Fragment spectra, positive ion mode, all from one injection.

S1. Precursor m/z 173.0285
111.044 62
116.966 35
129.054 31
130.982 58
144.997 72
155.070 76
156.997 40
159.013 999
No confident match or formula. tR 2.1 min.

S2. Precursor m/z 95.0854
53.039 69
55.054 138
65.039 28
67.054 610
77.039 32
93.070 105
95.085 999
Composition C7H11+; not identified further. tR 2.1 min.
Annotated peaks: m/z 53.039 C4H5+; m/z 55.054 C4H7+; m/z 65.039 C5H5+; m/z 67.054 C5H7+; m/z 95.085 C7H11+ (precursor)

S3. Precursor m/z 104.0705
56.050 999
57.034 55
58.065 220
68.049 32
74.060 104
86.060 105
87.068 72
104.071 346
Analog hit: threonine | CC(O)C(N)C(=O)O | [M+H]+ | delta -15.9949 | -O. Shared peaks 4, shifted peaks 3. Ion C4H10NO2+, neutral C4H9NO2. Suggests one oxygen fewer (a deoxy form). The link is tentative. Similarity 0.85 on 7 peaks. tR 2.1 min.
Annotated peaks: m/z 56.050 C3H6N+; m/z 57.034 C3H5O+; m/z 58.065 C3H8N+; m/z 68.049 C4H6N+; m/z 74.060 C3H8NO+; m/z 86.060 C4H8NO+; m/z 104.071 C4H10NO2+ (precursor)

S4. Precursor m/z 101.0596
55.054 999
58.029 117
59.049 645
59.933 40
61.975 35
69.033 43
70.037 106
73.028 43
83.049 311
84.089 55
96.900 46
Composition C5H9O2+; not identified further. Possibly formed in the source. tR 2.2 min.
Annotated peaks: m/z 55.054 C4H7+; m/z 59.049 C3H7O+; m/z 69.033 C4H5O+; m/z 73.028 C3H5O2+; m/z 83.049 C5H7O+

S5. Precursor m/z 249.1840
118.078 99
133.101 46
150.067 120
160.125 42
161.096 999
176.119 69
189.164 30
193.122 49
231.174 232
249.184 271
Tentative composition C16H25O2+. tR 2.2 min.
Annotated peaks: m/z 133.101 C10H13+; m/z 150.067 C9H10O2+•; m/z 161.096 C11H13O+; m/z 193.122 C12H17O2+; m/z 231.174 C16H23O+; m/z 249.184 C16H25O2+ (precursor)

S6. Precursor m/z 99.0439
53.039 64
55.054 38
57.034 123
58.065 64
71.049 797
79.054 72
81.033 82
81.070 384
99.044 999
Composition C5H7O2+; not identified further. tR 2.2 min.
Annotated peaks: m/z 53.039 C4H5+; m/z 55.054 C4H7+; m/z 57.034 C3H5O+; m/z 71.049 C4H7O+; m/z 81.033 C5H5O+; m/z 99.044 C5H7O2+ (precursor)
Possible structures (probability): Levulinic acid, CC(=O)CCC(=O)O as [M+H-H2O]+ (0.30); 2-methylbut-2-enedial, CC(C=O)=CC=O as [M+H]+ (0.05); alpha-Angelica lactone, CC1=CCC(=O)O1 as [M+H]+ (0.03); not listed (0.62)

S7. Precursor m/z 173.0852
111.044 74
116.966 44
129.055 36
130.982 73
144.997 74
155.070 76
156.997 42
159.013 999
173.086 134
No annotation. tR 2.2 min.

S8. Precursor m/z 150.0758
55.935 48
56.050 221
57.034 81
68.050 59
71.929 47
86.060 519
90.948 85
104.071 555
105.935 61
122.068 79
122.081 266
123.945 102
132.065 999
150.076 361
Ion C5H12NO4+, likely [M+H]+ of C5H11NO4; structure open. tR 2.2 min.
Annotated peaks: m/z 56.050 C3H6N+; m/z 57.034 C3H5O+; m/z 68.050 C4H6N+; m/z 86.060 C4H8NO+; m/z 104.071 C4H10NO2+; m/z 122.081 C4H12NO3+; m/z 132.065 C5H10NO3+; m/z 150.076 C5H12NO4+ (precursor)
Possible structures for C5H11NO4 [M+H]+ (probability): N-[1,3-dihydroxy-2-(hydroxymethyl)propan-2-yl]formamide, O=CNC(CO)(CO)CO (0.24); N-(2,3,4-trihydroxybutyl)formamide, O=CNCC(O)C(O)CO (0.06); not listed (0.70)

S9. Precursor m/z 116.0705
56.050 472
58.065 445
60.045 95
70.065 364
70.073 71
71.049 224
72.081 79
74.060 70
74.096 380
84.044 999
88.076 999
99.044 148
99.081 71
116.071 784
Ion C5H10NO2+, likely [M+H]+ of C5H9NO2; structure open. tR 2.2 min.
Annotated peaks: m/z 56.050 C3H6N+; m/z 58.065 C3H8N+; m/z 60.045 C2H6NO+; m/z 70.065 C4H8N+; m/z 71.049 C4H7O+; m/z 72.081 C4H10N+; m/z 74.060 C3H8NO+; m/z 84.044 C4H6NO+; m/z 88.076 C4H10NO+; m/z 99.044 C5H7O2+; m/z 116.071 C5H10NO2+ (precursor)

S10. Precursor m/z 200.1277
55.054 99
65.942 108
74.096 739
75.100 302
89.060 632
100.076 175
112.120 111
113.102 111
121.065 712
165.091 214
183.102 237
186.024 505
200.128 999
Composition C10H18NO3+; not identified further. Class: Phenol ethers. tR 2.3 min.
Annotated peaks: m/z 55.054 C4H7+; m/z 89.060 C4H9O2+; m/z 121.065 C8H9O+; m/z 165.091 C10H13O2+; m/z 183.102 C10H15O3+; m/z 200.128 C10H18NO3+ (precursor)

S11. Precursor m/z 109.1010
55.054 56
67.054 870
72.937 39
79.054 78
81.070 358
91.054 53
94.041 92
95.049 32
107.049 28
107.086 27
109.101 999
Composition C8H13+; not identified further. tR 2.3 min.
Annotated peaks: m/z 55.054 C4H7+; m/z 67.054 C5H7+; m/z 79.054 C6H7+; m/z 81.070 C6H9+; m/z 109.101 C8H13+ (precursor)

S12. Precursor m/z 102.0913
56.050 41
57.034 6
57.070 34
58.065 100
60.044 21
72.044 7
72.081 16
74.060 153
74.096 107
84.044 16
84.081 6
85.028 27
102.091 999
Composition C5H12NO+; not identified further. tR 2.3 min.
Annotated peaks: m/z 56.050 C3H6N+; m/z 57.070 C4H9+; m/z 58.065 C3H8N+; m/z 60.044 C2H6NO+; m/z 72.044 C3H6NO+; m/z 72.081 C4H10N+; m/z 74.060 C3H8NO+; m/z 74.096 C4H12N+; m/z 102.091 C5H12NO+ (precursor)

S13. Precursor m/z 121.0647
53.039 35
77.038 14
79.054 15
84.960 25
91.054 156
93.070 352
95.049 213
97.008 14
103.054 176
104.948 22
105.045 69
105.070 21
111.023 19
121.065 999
Composition C8H9O+; not identified further. tR 2.3 min.
Annotated peaks: m/z 53.039 C4H5+; m/z 79.054 C6H7+; m/z 91.054 C7H7+; m/z 93.070 C7H9+; m/z 95.049 C6H7O+; m/z 103.054 C8H7+; m/z 121.065 C8H9O+ (precursor)

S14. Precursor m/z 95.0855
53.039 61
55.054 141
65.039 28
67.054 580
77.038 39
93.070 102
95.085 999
Composition C7H11+; not identified further. tR 2.3 min.
Annotated peaks: m/z 53.039 C4H5+; m/z 55.054 C4H7+; m/z 65.039 C5H5+; m/z 67.054 C5H7+; m/z 95.085 C7H11+ (precursor)
Possible structures for C7H12O [M+H-H2O]+ (probability): 2E,4Z-Heptadien-1-ol, CCC=CC=CCO (0.11); not listed (0.89)

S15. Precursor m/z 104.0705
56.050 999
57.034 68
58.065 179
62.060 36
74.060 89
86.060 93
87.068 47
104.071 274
Composition C4H10NO2+; not identified further. tR 2.3 min.
Annotated peaks: m/z 56.050 C3H6N+; m/z 57.034 C3H5O+; m/z 58.065 C3H8N+; m/z 74.060 C3H8NO+; m/z 86.060 C4H8NO+; m/z 104.071 C4H10NO2+ (precursor)

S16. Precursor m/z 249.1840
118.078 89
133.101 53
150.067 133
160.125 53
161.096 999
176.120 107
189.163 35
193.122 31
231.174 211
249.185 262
Tentative composition C16H25O2+. tR 2.4 min.
Annotated peaks: m/z 133.101 C10H13+; m/z 150.067 C9H10O2+•; m/z 161.096 C11H13O+; m/z 176.120 C12H16O+•; m/z 231.174 C16H23O+; m/z 249.185 C16H25O2+ (precursor)

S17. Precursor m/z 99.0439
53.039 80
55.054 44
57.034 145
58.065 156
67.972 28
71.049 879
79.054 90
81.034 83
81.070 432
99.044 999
Composition C5H7O2+; not identified further. tR 2.4 min.
Annotated peaks: m/z 53.039 C4H5+; m/z 55.054 C4H7+; m/z 57.034 C3H5O+; m/z 71.049 C4H7O+; m/z 81.034 C5H5O+; m/z 99.044 C5H7O2+ (precursor)
Possible structures (probability): Levulinic acid, CC(=O)CCC(=O)O as [M+H-H2O]+ (0.30); 2-methylbut-2-enedial, CC(C=O)=CC=O as [M+H]+ (0.05); alpha-Angelica lactone, CC1=CCC(=O)O1 as [M+H]+ (0.03); not listed (0.62)

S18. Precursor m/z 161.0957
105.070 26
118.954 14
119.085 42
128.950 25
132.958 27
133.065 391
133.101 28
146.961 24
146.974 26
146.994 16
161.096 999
Composition C11H13O+; not identified further. tR 2.4 min.
Annotated peaks: m/z 105.070 C8H9+; m/z 119.085 C9H11+; m/z 133.065 C9H9O+; m/z 133.101 C10H13+; m/z 161.096 C11H13O+ (precursor)

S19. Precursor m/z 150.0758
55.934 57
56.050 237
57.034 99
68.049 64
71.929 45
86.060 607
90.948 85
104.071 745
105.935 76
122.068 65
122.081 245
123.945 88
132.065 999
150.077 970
Ion C5H12NO4+, likely [M+H]+ of C5H11NO4; structure open. tR 2.4 min.
Annotated peaks: m/z 56.050 C3H6N+; m/z 57.034 C3H5O+; m/z 68.049 C4H6N+; m/z 86.060 C4H8NO+; m/z 104.071 C4H10NO2+; m/z 122.081 C4H12NO3+; m/z 132.065 C5H10NO3+; m/z 150.077 C5H12NO4+ (precursor)
Possible structures for C5H11NO4 [M+H]+ (probability): N-[1,3-dihydroxy-2-(hydroxymethyl)propan-2-yl]formamide, O=CNC(CO)(CO)CO (0.24); N-(2,3,4-trihydroxybutyl)formamide, O=CNCC(O)C(O)CO (0.06); not listed (0.70)

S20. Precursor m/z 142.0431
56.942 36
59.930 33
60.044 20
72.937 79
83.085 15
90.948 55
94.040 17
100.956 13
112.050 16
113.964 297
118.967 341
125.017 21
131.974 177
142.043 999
Not annotated. tR 2.5 min.

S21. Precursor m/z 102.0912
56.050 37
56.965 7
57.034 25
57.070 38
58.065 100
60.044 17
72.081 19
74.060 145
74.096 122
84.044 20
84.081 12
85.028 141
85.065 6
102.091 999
Composition C5H12NO+; not identified further. Class: Carboxylic acids and derivatives. tR 2.5 min.
Annotated peaks: m/z 56.050 C3H6N+; m/z 57.034 C3H5O+; m/z 57.070 C4H9+; m/z 58.065 C3H8N+; m/z 60.044 C2H6NO+; m/z 72.081 C4H10N+; m/z 74.060 C3H8NO+; m/z 74.096 C4H12N+; m/z 84.081 C5H10N+; m/z 85.065 C5H9O+; m/z 102.091 C5H12NO+ (precursor)

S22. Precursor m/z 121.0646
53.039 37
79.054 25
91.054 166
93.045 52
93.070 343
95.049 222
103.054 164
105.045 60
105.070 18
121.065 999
Composition C8H9O+; not identified further. tR 2.5 min.
Annotated peaks: m/z 53.039 C4H5+; m/z 79.054 C6H7+; m/z 91.054 C7H7+; m/z 93.070 C7H9+; m/z 95.049 C6H7O+; m/z 103.054 C8H7+; m/z 121.065 C8H9O+ (precursor)

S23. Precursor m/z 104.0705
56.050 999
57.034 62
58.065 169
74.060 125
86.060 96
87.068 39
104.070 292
Composition C4H10NO2+; not identified further. tR 2.5 min.
Annotated peaks: m/z 56.050 C3H6N+; m/z 57.034 C3H5O+; m/z 58.065 C3H8N+; m/z 74.060 C3H8NO+; m/z 86.060 C4H8NO+; m/z 104.070 C4H10NO2+ (precursor)

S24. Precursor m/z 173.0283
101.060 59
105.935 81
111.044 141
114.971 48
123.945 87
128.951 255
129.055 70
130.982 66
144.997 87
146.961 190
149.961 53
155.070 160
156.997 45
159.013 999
No confident match or formula. tR 2.5 min.

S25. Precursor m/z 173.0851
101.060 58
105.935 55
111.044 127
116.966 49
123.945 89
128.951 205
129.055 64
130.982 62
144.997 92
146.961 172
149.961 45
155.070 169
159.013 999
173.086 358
Unassigned. tR 2.6 min.

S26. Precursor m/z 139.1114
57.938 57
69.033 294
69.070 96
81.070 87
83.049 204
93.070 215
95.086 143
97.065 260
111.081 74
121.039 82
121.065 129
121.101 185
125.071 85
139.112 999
Composition C9H15O+; not identified further. Class: Organooxygen compounds. tR 2.6 min.
Annotated peaks: m/z 69.033 C4H5O+; m/z 69.070 C5H9+; m/z 81.070 C6H9+; m/z 83.049 C5H7O+; m/z 93.070 C7H9+; m/z 95.086 C7H11+; m/z 97.065 C6H9O+; m/z 111.081 C7H11O+; m/z 121.101 C9H13+; m/z 139.112 C9H15O+ (precursor)
Possible structures for C9H14O [M+H]+ (probability): Isophorone, CC1=CC(=O)CC(C)(C)C1 (0.33); not listed (0.67)

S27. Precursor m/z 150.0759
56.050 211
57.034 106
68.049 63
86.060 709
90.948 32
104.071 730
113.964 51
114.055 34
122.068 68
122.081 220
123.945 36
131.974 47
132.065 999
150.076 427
Ion C5H12NO4+, likely [M+H]+ of C5H11NO4; structure open. tR 2.6 min.
Annotated peaks: m/z 56.050 C3H6N+; m/z 57.034 C3H5O+; m/z 68.049 C4H6N+; m/z 86.060 C4H8NO+; m/z 104.071 C4H10NO2+; m/z 122.081 C4H12NO3+; m/z 132.065 C5H10NO3+; m/z 150.076 C5H12NO4+ (precursor)
Possible structures for C5H11NO4 [M+H]+ (probability): N-[1,3-dihydroxy-2-(hydroxymethyl)propan-2-yl]formamide, O=CNC(CO)(CO)CO (0.23); N-(2,3,4-trihydroxybutyl)formamide, O=CNCC(O)C(O)CO (0.06); not listed (0.71)

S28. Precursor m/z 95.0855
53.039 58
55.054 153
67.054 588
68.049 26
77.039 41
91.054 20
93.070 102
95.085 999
Composition C7H11+; not identified further. tR 2.6 min.
Annotated peaks: m/z 53.039 C4H5+; m/z 55.054 C4H7+; m/z 67.054 C5H7+; m/z 95.085 C7H11+ (precursor)

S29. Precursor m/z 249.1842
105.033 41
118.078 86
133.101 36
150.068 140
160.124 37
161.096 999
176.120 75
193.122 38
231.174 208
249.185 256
Tentative composition C16H25O2+. tR 2.6 min.
Annotated peaks: m/z 105.033 C7H5O+; m/z 150.068 C9H10O2+•; m/z 161.096 C11H13O+; m/z 231.174 C16H23O+; m/z 249.185 C16H25O2+ (precursor)

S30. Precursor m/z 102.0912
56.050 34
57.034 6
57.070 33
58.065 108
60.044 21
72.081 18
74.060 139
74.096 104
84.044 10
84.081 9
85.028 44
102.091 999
Composition C5H12NO+; not identified further. tR 2.7 min.
Annotated peaks: m/z 56.050 C3H6N+; m/z 57.070 C4H9+; m/z 58.065 C3H8N+; m/z 60.044 C2H6NO+; m/z 72.081 C4H10N+; m/z 74.060 C3H8NO+; m/z 74.096 C4H12N+; m/z 84.081 C5H10N+; m/z 102.091 C5H12NO+ (precursor)

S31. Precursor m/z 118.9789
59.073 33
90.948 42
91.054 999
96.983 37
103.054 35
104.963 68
No annotation. tR 2.7 min.

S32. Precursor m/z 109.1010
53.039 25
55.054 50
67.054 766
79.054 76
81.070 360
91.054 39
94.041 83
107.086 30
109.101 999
Composition C8H13+; not identified further. tR 2.7 min.
Annotated peaks: m/z 55.054 C4H7+; m/z 67.054 C5H7+; m/z 79.054 C6H7+; m/z 81.070 C6H9+; m/z 109.101 C8H13+ (precursor)

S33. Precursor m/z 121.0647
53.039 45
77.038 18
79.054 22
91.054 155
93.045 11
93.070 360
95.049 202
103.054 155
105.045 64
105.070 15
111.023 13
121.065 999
Composition C8H9O+; not identified further. tR 2.7 min.
Annotated peaks: m/z 53.039 C4H5+; m/z 77.038 C6H5+; m/z 79.054 C6H7+; m/z 91.054 C7H7+; m/z 93.070 C7H9+; m/z 95.049 C6H7O+; m/z 103.054 C8H7+; m/z 121.065 C8H9O+ (precursor)

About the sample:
MS platform: Q Exactive HF
Study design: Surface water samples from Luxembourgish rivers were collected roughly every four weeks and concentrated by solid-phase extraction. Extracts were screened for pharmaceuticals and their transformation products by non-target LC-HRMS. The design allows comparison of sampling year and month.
Sample metadata: method: LC-HRMS Q Exactive HF, positive mode; setting: river, Luxembourg monitoring; material: river surface water; extract: solid-phase extraction (HLB disk), acetonitrile/water 10:90
Study: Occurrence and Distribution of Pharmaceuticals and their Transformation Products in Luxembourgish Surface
